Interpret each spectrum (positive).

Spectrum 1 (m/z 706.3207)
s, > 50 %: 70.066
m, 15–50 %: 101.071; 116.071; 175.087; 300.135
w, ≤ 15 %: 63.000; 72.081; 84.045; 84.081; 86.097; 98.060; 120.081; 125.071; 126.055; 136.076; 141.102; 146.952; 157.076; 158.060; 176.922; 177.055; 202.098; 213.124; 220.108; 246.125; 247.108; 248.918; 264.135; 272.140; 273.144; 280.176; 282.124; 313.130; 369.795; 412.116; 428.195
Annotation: C35H44N7O9+; most likely C35H43N7O9 as [M+H]+. No structure assigned. Likely class: Polypeptides. Elutes at 2.3 min.
Candidates for C35H43N7O9 [M+H]+, with the chance of each: NC(=O)CCC(NC(=O)C(Cc1c[nH]c2ccc(O)cc12)NC(=O)C1CCCN1)C(=O)NC(Cc1ccc(O)cc1)C(=O)N1CCCC1C(=O)O (in silico) (0.23) | not listed (0.77)
Peak assignments: m/z 300.135 C16H18N3O3+ | m/z 282.124 C16H16N3O2+ | m/z 272.140 C15H18N3O2+ | m/z 264.135 C13H18N3O3+ | m/z 247.108 C13H15N2O3+ | m/z 246.125 C13H16N3O2+ | m/z 220.108 C11H14N3O2+ | m/z 213.124 C10H17N2O3+ | m/z 202.098 C11H12N3O+ | m/z 177.055 C10H9O3+ | m/z 175.087 C10H11N2O+ | m/z 136.076 C8H10NO+ | m/z 126.055 C6H8NO2+ | m/z 125.071 C6H9N2O+ | m/z 116.071 C5H10NO2+ | m/z 101.071 C4H9N2O+ | m/z 86.097 C5H12N+ | m/z 84.081 C5H10N+ | m/z 84.045 C4H6NO+ | m/z 70.066 C4H8N+

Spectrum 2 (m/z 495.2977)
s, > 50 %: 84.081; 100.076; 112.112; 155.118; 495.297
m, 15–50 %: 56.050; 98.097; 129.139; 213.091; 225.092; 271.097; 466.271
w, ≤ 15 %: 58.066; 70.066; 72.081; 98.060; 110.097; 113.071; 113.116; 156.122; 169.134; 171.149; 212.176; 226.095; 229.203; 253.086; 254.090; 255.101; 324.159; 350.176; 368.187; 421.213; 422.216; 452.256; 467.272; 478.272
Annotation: C28H39N4O4+; most likely C28H38N4O4 as [M+H]+. No structure assigned. Likely class: Macrolactams. Elutes at 2.3 min.
Candidates for C28H38N4O4 [M+H]+, with the chance of each: O=C1CC2NCCCNCCCCN(CCCN1)C(=O)CCc1ccc(O)c(c1)Oc1ccc2cc1 (in silico) (0.17) | O=C1CC2NCCCNCCCCN(CCCN1)C(=O)C(Cc1ccc(O)cc1)c1cc2ccc1O (in silico) (0.03) | not listed (0.80)
Peak assignments: m/z 495.297 precursor | m/z 478.272 C28H36N3O4+ (NH3 lost) | m/z 466.271 C27H36N3O4+ (CH3N lost) | m/z 452.256 C26H34N3O4+ (C2H5N lost) | m/z 421.213 C25H29N2O4+ (C3H10N2 lost) | m/z 368.187 C22H26NO4+ (C6H13N3 lost) | m/z 350.176 C22H24NO3+ (C6H15N3O lost) | m/z 324.159 C20H22NO3+ (C8H17N3O lost) | m/z 271.097 C16H15O4+ | m/z 255.101 C16H15O3+ | m/z 253.086 C16H13O3+ | m/z 229.203 C11H25N4O+ | m/z 225.092 C15H13O2+ | m/z 213.091 C14H13O2+ | m/z 212.176 C11H22N3O+ | m/z 171.149 C9H19N2O+ | m/z 169.134 C9H17N2O+ | m/z 155.118 C8H15N2O+ | m/z 129.139 C7H17N2+ | m/z 113.071 C5H9N2O+ | m/z 112.112 C7H14N+ | m/z 110.097 C7H12N+ | m/z 100.076 C5H10NO+ | m/z 98.097 C6H12N+ | m/z 98.060 C5H8NO+ | m/z 84.081 C5H10N+ | m/z 72.081 C4H10N+ | m/z 70.066 C4H8N+ | m/z 58.066 C3H8N+ | m/z 56.050 C3H6N+

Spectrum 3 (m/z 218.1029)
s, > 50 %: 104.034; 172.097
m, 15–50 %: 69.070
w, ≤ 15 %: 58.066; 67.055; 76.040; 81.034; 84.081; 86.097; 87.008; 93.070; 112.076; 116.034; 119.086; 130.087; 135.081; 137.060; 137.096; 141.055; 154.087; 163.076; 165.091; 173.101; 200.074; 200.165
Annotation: C9H16NO5+; most likely C9H15NO5 as [M+H]+. No structure assigned. Likely class: Carboxylic acids and derivatives. Elutes at 2.2 min.
Candidates for C9H15NO5 [M+H]+, with the chance of each: 2-[(2-carboxyacetyl)amino]-3-methylpentanoic acid, CCC(C)C(NC(=O)CC(=O)O)C(=O)O (in silico) (0.19) | not listed (0.81)
Peak assignments: m/z 172.097 C8H14NO3+ (CH2O2 lost) | m/z 154.087 C8H12NO2+ (CH2O2 + H2O lost) | m/z 137.060 C8H9O2+ (CH7NO3 lost) | m/z 116.034 C4H6NO3+ (C5H10O2 lost) | m/z 112.076 C6H10NO+ (C3H6O4 lost) | m/z 104.034 C3H6NO3+ (C6H10O2 lost) | m/z 86.097 C5H12N+ (C4H4O5 lost) | m/z 81.034 C5H5O+ (C4H11NO4 lost) | m/z 69.070 C5H9+ (C4H7NO5 lost)

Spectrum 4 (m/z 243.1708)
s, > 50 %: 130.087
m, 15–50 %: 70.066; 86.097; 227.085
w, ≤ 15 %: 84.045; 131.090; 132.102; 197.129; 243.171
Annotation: C12H23N2O3+; most likely C12H22N2O3 as [M+H]+. No structure assigned. Likely class: Carboxylic acids and derivatives. Elutes at 2.2 min.
Peak assignments: m/z 243.171 precursor | m/z 130.087 C6H12NO2+ (C6H11NO lost) | m/z 86.097 C5H12N+ (C7H11NO3 lost) | m/z 70.066 C4H8N+ (C8H15NO3 lost)

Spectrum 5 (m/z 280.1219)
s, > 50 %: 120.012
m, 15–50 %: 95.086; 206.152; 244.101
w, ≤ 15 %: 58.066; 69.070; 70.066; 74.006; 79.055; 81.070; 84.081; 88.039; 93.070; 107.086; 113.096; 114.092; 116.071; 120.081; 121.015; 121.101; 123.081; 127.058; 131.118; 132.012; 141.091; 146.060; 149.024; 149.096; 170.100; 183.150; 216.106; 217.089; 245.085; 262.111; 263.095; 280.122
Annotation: C11H22NO5S+; most likely C11H21NO5S as [M+H]+. No structure assigned. Likely class: Carboxylic acids and derivatives. Elutes at 2.2 min.
Candidates for C11H21NO5S [M+H]+, with the chance of each: CCCCCC(O)C(SCC(N)C(=O)O)C(=O)O (in silico) (0.15) | not listed (0.85)
Peak assignments: m/z 280.122 precursor | m/z 263.095 C11H19O5S+ (NH3 lost) | m/z 262.111 C11H20NO4S+ (H2O lost) | m/z 245.085 C11H17O4S+ (H2O + NH3 lost) | m/z 244.101 C11H18NO3S+ (2 H2O lost) | m/z 217.089 C10H17O3S+ (CH5NO2 lost) | m/z 216.106 C10H18NO2S+ (CH2O2 + H2O lost) | m/z 149.024 C8H5O3+ (C3H17NO2S lost) | m/z 146.060 C9H8NO+ (C2H14O4S lost) | m/z 141.091 C8H13O2+ (C3H9NO3S lost) | m/z 123.081 C8H11O+ (C3H11NO4S lost) | m/z 120.081 C8H10N+ (C3H12O5S lost) | m/z 120.012 C3H6NO2S+ (C8H16O3 lost) | m/z 95.086 C7H11+ (C4H11NO5S lost) | m/z 88.039 C3H6NO2+ (C8H16O3S lost) | m/z 84.081 C5H10N+ (C6H12O5S lost) | m/z 74.006 C2H4NS+

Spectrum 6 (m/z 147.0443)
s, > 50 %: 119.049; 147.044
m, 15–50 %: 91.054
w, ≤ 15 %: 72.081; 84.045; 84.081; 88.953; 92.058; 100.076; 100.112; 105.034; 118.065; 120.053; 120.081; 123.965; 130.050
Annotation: Ion formula C9H7O2+; adduct and structure open. Elutes at 2.1 min.
Peak assignments: m/z 147.044 precursor | m/z 119.049 C8H7O+ (CO lost) | m/z 105.034 C7H5O+ (C2H2O lost) | m/z 91.054 C7H7+ (C2O2 lost)

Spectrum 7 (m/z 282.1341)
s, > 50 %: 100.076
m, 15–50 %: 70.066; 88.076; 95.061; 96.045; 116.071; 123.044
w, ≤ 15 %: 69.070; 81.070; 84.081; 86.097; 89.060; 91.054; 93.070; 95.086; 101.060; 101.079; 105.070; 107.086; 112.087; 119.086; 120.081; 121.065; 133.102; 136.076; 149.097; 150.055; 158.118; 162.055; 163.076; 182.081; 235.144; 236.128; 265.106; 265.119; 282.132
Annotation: C14H20NO5+; most likely C14H19NO5 as [M+H]+. No structure assigned. Likely class: Carboxylic acids and derivatives. Elutes at 2.1 min.
Peak assignments: m/z 282.132 precursor | m/z 236.128 C13H18NO3+ (CH2O2 lost) | m/z 182.081 C9H12NO3+ (C5H8O2 lost) | m/z 163.076 C10H11O2+ (C4H9NO3 lost) | m/z 162.055 C9H8NO2+ (C5H12O3 lost) | m/z 150.055 C8H8NO2+ (C6H12O3 lost) | m/z 149.097 C10H13O+ (C4H7NO4 lost) | m/z 136.076 C8H10NO+ (C6H10O4 lost) | m/z 133.102 C10H13+ (C4H7NO5 lost) | m/z 123.044 C7H7O2+ (C7H13NO3 lost) | m/z 121.065 C8H9O+ (C6H11NO4 lost) | m/z 120.081 C8H10N+ (C6H10O5 lost) | m/z 119.086 C9H11+ (C5H9NO5 lost) | m/z 116.071 C5H10NO2+ (C9H10O3 lost) | m/z 107.086 C8H11+ (C6H9NO5 lost) | m/z 105.070 C8H9+ (C6H11NO5 lost) | m/z 101.060 C5H9O2+ (C9H11NO3 lost) | m/z 100.076 C5H10NO+ (C9H10O4 lost) | m/z 96.045 C5H6NO+ (C9H14O4 lost) | m/z 95.086 C7H11+ (C7H9NO5 lost) | m/z 93.070 C7H9+ (C7H11NO5 lost) | m/z 89.060 C4H9O2+ (C10H11NO3 lost) | m/z 88.076 C4H10NO+ (C10H10O4 lost) | m/z 86.097 C5H12N+ (C9H8O5 lost) | m/z 84.081 C5H10N+ (C9H10O5 lost) | m/z 81.070 C6H9+ | m/z 70.066 C4H8N+

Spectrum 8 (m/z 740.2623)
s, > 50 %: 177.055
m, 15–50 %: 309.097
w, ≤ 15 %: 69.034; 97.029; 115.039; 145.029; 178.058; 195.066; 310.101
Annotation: C30H46NO20+; most likely C30H42O20 as [M+NH4]+. No structure assigned. Likely class: Cinnamic acids and derivatives. Elutes at 2.3 min.
Candidates for C30H42O20 [M+NH4]+, with the chance of each: COc1cc(C=CC(=O)OCC2OC(OC3C(O)COC(OC4COC(OC5COC(O)C(O)C5O)C(O)C4O)C3O)C(O)C2O)ccc1O (0.09) | COc1cc(C=CC(=O)OCC2OC(OC3C(O)COC(OC4COC(O)C(O)C4O)C3O)C(OC3OCC(O)C(O)C3O)C2O)ccc1O (0.07) | COc1cc(C=CC(=O)OCC2OC(OC3C(OC4OCC(O)C(O)C4O)COC(OC(CO)C(O)C(O)C=O)C3O)C(O)C2O)ccc1O (0.04) | not listed (0.80)
Peak assignments: m/z 309.097 C15H17O7+ | m/z 177.055 C10H9O3+ | m/z 145.029 C9H5O2+ | m/z 115.039 C5H7O3+ | m/z 97.029 C5H5O2+

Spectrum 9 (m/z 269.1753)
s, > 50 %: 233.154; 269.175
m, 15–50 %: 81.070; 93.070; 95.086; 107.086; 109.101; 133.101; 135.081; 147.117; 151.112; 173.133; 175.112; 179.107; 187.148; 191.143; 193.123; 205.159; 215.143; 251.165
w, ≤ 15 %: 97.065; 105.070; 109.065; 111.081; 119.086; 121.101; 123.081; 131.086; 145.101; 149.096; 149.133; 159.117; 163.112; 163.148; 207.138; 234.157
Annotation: Ion formula C15H25O4+; adduct and structure open. Elutes at 2.2 min.
Peak assignments: m/z 269.175 precursor | m/z 251.165 C15H23O3+ (H2O lost) | m/z 233.154 C15H21O2+ (2 H2O lost) | m/z 215.143 C15H19O+ (3 H2O lost) | m/z 207.138 C13H19O2+ (C2H6O2 lost) | m/z 205.159 C14H21O+ (CH2O2 + H2O lost) | m/z 193.123 C12H17O2+ (C3H8O2 lost) | m/z 191.143 C13H19O+ (C2H6O3 lost) | m/z 187.148 C14H19+ (CH6O4 lost) | m/z 179.107 C11H15O2+ (C4H10O2 lost) | m/z 175.112 C12H15O+ (C3H10O3 lost) | m/z 173.133 C13H17+ (C2H8O4 lost) | m/z 163.148 C12H19+ (C3H6O4 lost) | m/z 163.112 C11H15O+ (C4H10O3 lost) | m/z 159.117 C12H15+ (C3H10O4 lost) | m/z 151.112 C10H15O+ (C5H10O3 lost) | m/z 149.133 C11H17+ (C4H8O4 lost) | m/z 149.096 C10H13O+ (C5H12O3 lost) | m/z 147.117 C11H15+ (C4H10O4 lost) | m/z 145.101 C11H13+ (C4H12O4 lost) | m/z 135.081 C9H11O+ (C6H14O3 lost) | m/z 133.101 C10H13+ (C5H12O4 lost) | m/z 131.086 C10H11+ (C5H14O4 lost) | m/z 123.081 C8H11O+ (C7H14O3 lost) | m/z 119.086 C9H11+ (C6H14O4 lost) | m/z 111.081 C7H11O+ (C8H14O3 lost) | m/z 109.101 C8H13+ (C7H12O4 lost) | m/z 109.065 C7H9O+ (C8H16O3 lost) | m/z 107.086 C8H11+ (C7H14O4 lost) | m/z 105.070 C8H9+ (C7H16O4 lost) | m/z 97.065 C6H9O+ (C9H16O3 lost) | m/z 95.086 C7H11+ (C8H14O4 lost) | m/z 93.070 C7H9+ (C8H16O4 lost) | m/z 81.070 C6H9+ (C9H16O4 lost)

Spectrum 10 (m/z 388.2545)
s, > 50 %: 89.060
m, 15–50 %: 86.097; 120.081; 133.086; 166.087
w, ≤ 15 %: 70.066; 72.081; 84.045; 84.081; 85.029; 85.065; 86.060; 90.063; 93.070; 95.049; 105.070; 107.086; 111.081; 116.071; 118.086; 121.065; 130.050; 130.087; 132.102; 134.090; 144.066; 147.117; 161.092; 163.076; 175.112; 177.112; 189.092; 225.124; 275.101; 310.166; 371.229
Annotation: Ion formula C16H38NO9+; adduct and structure open. Elutes at 2.3 min.
Peak assignments: m/z 371.229 C16H35O9+ (NH3 lost) | m/z 177.112 C8H17O4+ | m/z 166.087 C9H12NO2+ | m/z 163.076 C10H11O2+ | m/z 133.086 C6H13O3+ | m/z 111.081 C7H11O+ | m/z 89.060 C4H9O2+

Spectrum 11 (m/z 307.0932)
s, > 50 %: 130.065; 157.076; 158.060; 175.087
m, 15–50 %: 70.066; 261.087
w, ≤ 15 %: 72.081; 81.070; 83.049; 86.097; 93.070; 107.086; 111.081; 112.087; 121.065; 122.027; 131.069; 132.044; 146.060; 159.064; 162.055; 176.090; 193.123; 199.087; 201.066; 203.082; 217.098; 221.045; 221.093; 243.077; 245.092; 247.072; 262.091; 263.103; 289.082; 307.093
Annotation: C14H15N2O6+; most likely C14H14N2O6 as [M+H]+. No structure assigned. Elutes at 2.1 min.
Peak assignments: m/z 307.093 precursor | m/z 289.082 C14H13N2O5+ (H2O lost) | m/z 263.103 C13H15N2O4+ (CO2 lost) | m/z 261.087 C13H13N2O4+ (CH2O2 lost) | m/z 245.092 C13H13N2O3+ (CH2O3 lost) | m/z 243.077 C13H11N2O3+ (CH2O2 + H2O lost) | m/z 221.093 C11H13N2O3+ (C3H2O3 lost) | m/z 221.045 C11H9O5+ (C3H6N2O lost) | m/z 203.082 C11H11N2O2+ (C3H4O4 lost) | m/z 201.066 C11H9N2O2+ (C3H6O4 lost) | m/z 175.087 C10H11N2O+ (C4H4O5 lost) | m/z 162.055 C9H8NO2+ (C5H7NO4 lost) | m/z 158.060 C10H8NO+ (C4H7NO5 lost) | m/z 157.076 C10H9N2+ (C4H6O6 lost) | m/z 146.060 C9H8NO+ (C5H7NO5 lost) | m/z 132.044 C8H6NO+ (C6H9NO5 lost) | m/z 130.065 C9H8N+ (C5H7NO6 lost) | m/z 121.065 C8H9O+ (C6H6N2O5 lost) | m/z 93.070 C7H9+ | m/z 83.049 C5H7O+ | m/z 72.081 C4H10N+ | m/z 70.066 C4H8N+

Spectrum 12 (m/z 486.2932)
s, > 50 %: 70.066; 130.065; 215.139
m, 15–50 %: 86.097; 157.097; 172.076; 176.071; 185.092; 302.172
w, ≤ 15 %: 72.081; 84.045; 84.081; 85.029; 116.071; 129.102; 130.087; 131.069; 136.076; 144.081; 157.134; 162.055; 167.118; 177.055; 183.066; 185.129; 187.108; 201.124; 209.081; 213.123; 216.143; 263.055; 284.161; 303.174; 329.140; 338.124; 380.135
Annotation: C22H40N5O7+; most likely C22H39N5O7 as [M+H]+. No structure assigned. Elutes at 2.2 min.
Peak assignments: m/z 302.172 C13H24N3O5+ (C9H16N2O2 lost) | m/z 284.161 C13H22N3O4+ | m/z 263.055 C13H11O6+ | m/z 215.139 C10H19N2O3+ | m/z 185.129 C9H17N2O2+ | m/z 185.092 C8H13N2O3+ | m/z 176.071 C10H10NO2+ | m/z 172.076 C11H10NO+ | m/z 157.134 C8H17N2O+ | m/z 157.097 C7H13N2O2+ | m/z 130.065 C9H8N+ | m/z 129.102 C6H13N2O+ | m/z 116.071 C5H10NO2+ | m/z 86.097 C5H12N+ | m/z 85.029 C4H5O2+ | m/z 72.081 C4H10N+ | m/z 70.066 C4H8N+

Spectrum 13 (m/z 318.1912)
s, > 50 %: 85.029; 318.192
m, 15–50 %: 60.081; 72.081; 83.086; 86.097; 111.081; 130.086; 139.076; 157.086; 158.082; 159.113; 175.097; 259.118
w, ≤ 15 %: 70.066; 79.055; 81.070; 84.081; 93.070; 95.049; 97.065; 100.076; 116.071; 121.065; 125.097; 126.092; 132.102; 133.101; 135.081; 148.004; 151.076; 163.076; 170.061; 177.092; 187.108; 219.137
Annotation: acylcarnitine; CAR 8:1;O2; C15H27NO6; [M+H]+. Only the carbons, unsaturation and extra oxygens of the chain are known. Elutes at 2.2 min.
Peak assignments: m/z 318.192 precursor | m/z 259.118 C12H19O6+ (C3H9N lost) | m/z 175.097 C8H15O4+ (C7H13NO2 lost) | m/z 170.061 C11H8NO+ (C4H20O5 lost) | m/z 163.076 C10H11O2+ (C5H17NO4 lost) | m/z 158.082 C7H12NO3+ (C8H16O3 lost) | m/z 157.086 C8H13O3+ (C7H15NO3 lost) | m/z 151.076 C9H11O2+ (C6H17NO4 lost) | m/z 139.076 C8H11O2+ (C7H17NO4 lost) | m/z 135.081 C9H11O+ (C6H17NO5 lost) | m/z 133.101 C10H13+ (C5H15NO6 lost) | m/z 132.102 C6H14NO2+ (C9H14O4 lost) | m/z 130.086 C6H12NO2+ (C9H16O4 lost) | m/z 126.092 C7H12NO+ (C8H16O5 lost) | m/z 125.097 C8H13O+ (C7H15NO5 lost) | m/z 121.065 C8H9O+ (C7H19NO5 lost) | m/z 116.071 C5H10NO2+ | m/z 111.081 C7H11O+ | m/z 100.076 C5H10NO+ | m/z 97.065 C6H9O+ | m/z 95.049 C6H7O+ | m/z 93.070 C7H9+ | m/z 86.097 C5H12N+ | m/z 85.029 C4H5O2+ | m/z 84.081 C5H10N+ | m/z 83.086 C6H11+ | m/z 81.070 C6H9+ | m/z 79.055 C6H7+ | m/z 72.081 C4H10N+ | m/z 70.066 C4H8N+ | m/z 60.081 C3H10N+

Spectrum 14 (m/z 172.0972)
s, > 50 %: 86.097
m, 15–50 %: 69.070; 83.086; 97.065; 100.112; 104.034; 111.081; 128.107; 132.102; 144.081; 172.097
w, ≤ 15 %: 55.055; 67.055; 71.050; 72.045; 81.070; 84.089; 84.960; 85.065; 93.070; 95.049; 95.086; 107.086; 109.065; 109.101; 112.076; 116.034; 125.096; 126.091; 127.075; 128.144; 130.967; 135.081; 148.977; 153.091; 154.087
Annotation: Ion formula C8H14NO3+; adduct and structure open. May be an in-source fragment. Elutes at 2.2 min.
Peak assignments: m/z 172.097 precursor | m/z 154.087 C8H12NO2+ (H2O lost) | m/z 128.107 C7H14NO+ (CO2 lost) | m/z 116.034 C4H6NO3+ (C4H8 lost) | m/z 112.076 C6H10NO+ (C2H4O2 lost) | m/z 111.081 C7H11O+ (CH3NO2 lost) | m/z 109.065 C7H9O+ (CH5NO2 lost) | m/z 104.034 C3H6NO3+ (C5H8 lost) | m/z 100.112 C6H14N+ (C2O3 lost) | m/z 97.065 C6H9O+ (C2H5NO2 lost) | m/z 95.086 C7H11+ (CH3NO3 lost) | m/z 95.049 C6H7O+ (C2H7NO2 lost) | m/z 93.070 C7H9+ (CH5NO3 lost) | m/z 86.097 C5H12N+ (C3H2O3 lost) | m/z 85.065 C5H9O+ (C3H5NO2 lost) | m/z 83.086 C6H11+ (C2H3NO3 lost) | m/z 72.045 C3H6NO+ (C5H8O2 lost) | m/z 71.050 C4H7O+ (C4H7NO2 lost) | m/z 69.070 C5H9+ (C3H5NO3 lost) | m/z 67.055 C5H7+ (C3H7NO3 lost) | m/z 55.055 C4H7+ (C4H7NO3 lost)

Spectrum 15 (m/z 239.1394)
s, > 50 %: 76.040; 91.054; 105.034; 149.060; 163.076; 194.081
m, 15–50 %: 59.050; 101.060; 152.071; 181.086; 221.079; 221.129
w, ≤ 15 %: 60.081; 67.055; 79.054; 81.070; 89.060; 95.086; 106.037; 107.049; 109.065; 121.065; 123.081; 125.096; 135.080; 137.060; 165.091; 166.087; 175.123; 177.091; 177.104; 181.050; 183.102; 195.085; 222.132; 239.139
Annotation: C12H19N2O3+; most likely C12H15NO3 as [M+NH4]+. No structure assigned. Elutes at 2.1 min.
Peak assignments: m/z 239.139 precursor | m/z 221.129 C12H17N2O2+ (H2O lost) | m/z 194.081 C10H12NO3+ (C2H7N lost) | m/z 183.102 C10H15O3+ (C2H4N2 lost) | m/z 181.086 C10H13O3+ (C2H6N2 lost) | m/z 177.091 C11H13O2+ (CH6N2O lost) | m/z 175.123 C11H15N2+ (CH2O2 + H2O lost) | m/z 166.087 C9H12NO2+ (C3H7NO lost) | m/z 165.091 C10H13O2+ (C2H6N2O lost) | m/z 163.076 C10H11O2+ (C2H8N2O lost) | m/z 152.071 C8H10NO2+ (C4H9NO lost) | m/z 149.060 C9H9O2+ (C3H10N2O lost) | m/z 137.060 C8H9O2+ (C4H10N2O lost) | m/z 135.080 C9H11O+ (C3H8N2O2 lost) | m/z 125.096 C8H13O+ (C4H6N2O2 lost) | m/z 123.081 C8H11O+ (C4H8N2O2 lost) | m/z 121.065 C8H9O+ (C4H10N2O2 lost) | m/z 109.065 C7H9O+ (C5H10N2O2 lost) | m/z 107.049 C7H7O+ (C5H12N2O2 lost) | m/z 105.034 C7H5O+ (C5H14N2O2 lost) | m/z 101.060 C5H9O2+ (C7H10N2O lost) | m/z 95.086 C7H11+ (C5H8N2O3 lost) | m/z 91.054 C7H7+ (C5H12N2O3 lost) | m/z 81.070 C6H9+ (C6H10N2O3 lost) | m/z 79.054 C6H7+ (C6H12N2O3 lost) | m/z 76.040 C2H6NO2+ (C10H13NO lost) | m/z 67.055 C5H7+ (C7H12N2O3 lost) | m/z 60.081 C3H10N+ (C9H9NO3 lost) | m/z 59.050 C3H7O+ (C9H12N2O2 lost)

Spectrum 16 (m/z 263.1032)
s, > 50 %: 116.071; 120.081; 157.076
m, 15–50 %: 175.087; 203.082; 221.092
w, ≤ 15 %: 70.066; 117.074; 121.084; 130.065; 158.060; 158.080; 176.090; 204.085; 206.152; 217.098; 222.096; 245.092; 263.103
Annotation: Ion formula C13H15N2O4+; adduct and structure open. Elutes at 2.1 min.
Candidates for C13H14N2O4 [M+H]+, with the chance of each: CC(=O)N1C(C(=O)O)CC2(O)c3ccccc3NC12 (0.16) | not listed (0.84)
Peak assignments: m/z 263.103 precursor | m/z 245.092 C13H13N2O3+ (H2O lost) | m/z 221.092 C11H13N2O3+ (C2H2O lost) | m/z 217.098 C12H13N2O2+ (CH2O2 lost) | m/z 203.082 C11H11N2O2+ (C2H4O2 lost) | m/z 175.087 C10H11N2O+ (C3H4O3 lost) | m/z 158.060 C10H8NO+ (C3H7NO3 lost) | m/z 157.076 C10H9N2+ (C3H6O4 lost) | m/z 130.065 C9H8N+ (C4H7NO4 lost) | m/z 120.081 C8H10N+ (C5H5NO4 lost) | m/z 116.071 C5H10NO2+ (C8H5NO2 lost) | m/z 70.066 C4H8N+ (C9H7NO4 lost)

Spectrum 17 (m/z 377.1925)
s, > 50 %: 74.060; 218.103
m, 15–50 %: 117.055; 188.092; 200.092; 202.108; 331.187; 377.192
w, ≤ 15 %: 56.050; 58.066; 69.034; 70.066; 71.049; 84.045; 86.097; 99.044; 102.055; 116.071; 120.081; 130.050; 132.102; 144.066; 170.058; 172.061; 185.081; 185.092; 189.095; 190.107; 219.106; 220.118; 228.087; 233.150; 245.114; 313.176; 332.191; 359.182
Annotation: C16H29N2O8+; most likely C16H28N2O8 as [M+H]+. No structure assigned. Elutes at 2.0 min.
Peak assignments: m/z 377.192 precursor | m/z 359.182 C16H27N2O7+ (H2O lost) | m/z 331.187 C15H27N2O6+ (CH2O2 lost) | m/z 313.176 C15H25N2O5+ (CH2O2 + H2O lost) | m/z 245.114 C10H17N2O5+ (C6H12O3 lost) | m/z 233.150 C10H21N2O4+ (C6H8O4 lost) | m/z 228.087 C10H14NO5+ (C6H15NO3 lost) | m/z 218.103 C9H16NO5+ (C7H13NO3 lost) | m/z 202.108 C9H16NO4+ (C7H13NO4 lost) | m/z 200.092 C9H14NO4+ (C7H15NO4 lost) | m/z 190.107 C8H16NO4+ (C8H13NO4 lost) | m/z 188.092 C8H14NO4+ (C8H15NO4 lost) | m/z 185.092 C8H13N2O3+ (C8H16O5 lost) | m/z 185.081 C9H13O4+ (C7H16N2O4 lost) | m/z 172.061 C7H10NO4+ | m/z 144.066 C6H10NO3+ | m/z 132.102 C6H14NO2+ | m/z 130.050 C5H8NO3+ | m/z 120.081 C8H10N+ | m/z 117.055 C5H9O3+ | m/z 102.055 C4H8NO2+ | m/z 99.044 C5H7O2+ | m/z 86.097 C5H12N+ | m/z 84.045 C4H6NO+ | m/z 74.060 C3H8NO+ | m/z 70.066 C4H8N+ | m/z 58.066 C3H8N+ | m/z 56.050 C3H6N+

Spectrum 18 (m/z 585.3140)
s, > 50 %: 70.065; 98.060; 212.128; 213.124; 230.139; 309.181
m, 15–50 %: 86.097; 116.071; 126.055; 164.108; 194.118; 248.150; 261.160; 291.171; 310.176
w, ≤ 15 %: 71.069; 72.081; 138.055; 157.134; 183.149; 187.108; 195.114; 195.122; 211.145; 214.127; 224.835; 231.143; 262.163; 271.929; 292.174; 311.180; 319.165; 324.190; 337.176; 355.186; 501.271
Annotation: C27H45N4O10+; most likely C27H44N4O10 as [M+H]+. No structure assigned. Elutes at 2.0 min.
Candidates for C27H44N4O10 [M+H]+, with the chance of each: CC(C)CC(NCC(=O)C(O)C(O)C(O)CO)C(=O)N1CCCC1C(=O)N1CCCC1C(=O)N1CCCC1C(=O)O (in silico) (0.12) | CCC(C)C(NCC(=O)C(O)C(O)C(O)CO)C(=O)N1CCCC1C(=O)N1CCCC1C(=O)N1CCCC1C(=O)O (in silico) (0.05) | not listed (0.83)
Peak assignments: m/z 355.186 C17H27N2O6+ | m/z 337.176 C17H25N2O5+ | m/z 319.165 C17H23N2O4+ | m/z 309.181 C16H25N2O4+ | m/z 291.171 C16H23N2O3+ | m/z 261.160 C15H21N2O2+ | m/z 248.150 C11H22NO5+ | m/z 230.139 C11H20NO4+ | m/z 213.124 C10H17N2O3+ | m/z 212.128 C11H18NO3+ | m/z 211.145 C11H19N2O2+ | m/z 195.114 C10H15N2O2+ | m/z 194.118 C11H16NO2+ | m/z 187.108 C8H15N2O3+ | m/z 183.149 C10H19N2O+ | m/z 164.108 C10H14NO+ | m/z 157.134 C8H17N2O+ | m/z 138.055 C7H8NO2+ | m/z 126.055 C6H8NO2+ | m/z 116.071 C5H10NO2+ | m/z 98.060 C5H8NO+ | m/z 86.097 C5H12N+ | m/z 72.081 C4H10N+ | m/z 70.065 C4H8N+

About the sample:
Sample origin: Mus musculus
MS platform: Q Exactive
Method: C18 positive mode DDA Q Exactive
Material: feces
Data set: Maternal Infant Mouse Antibiotics
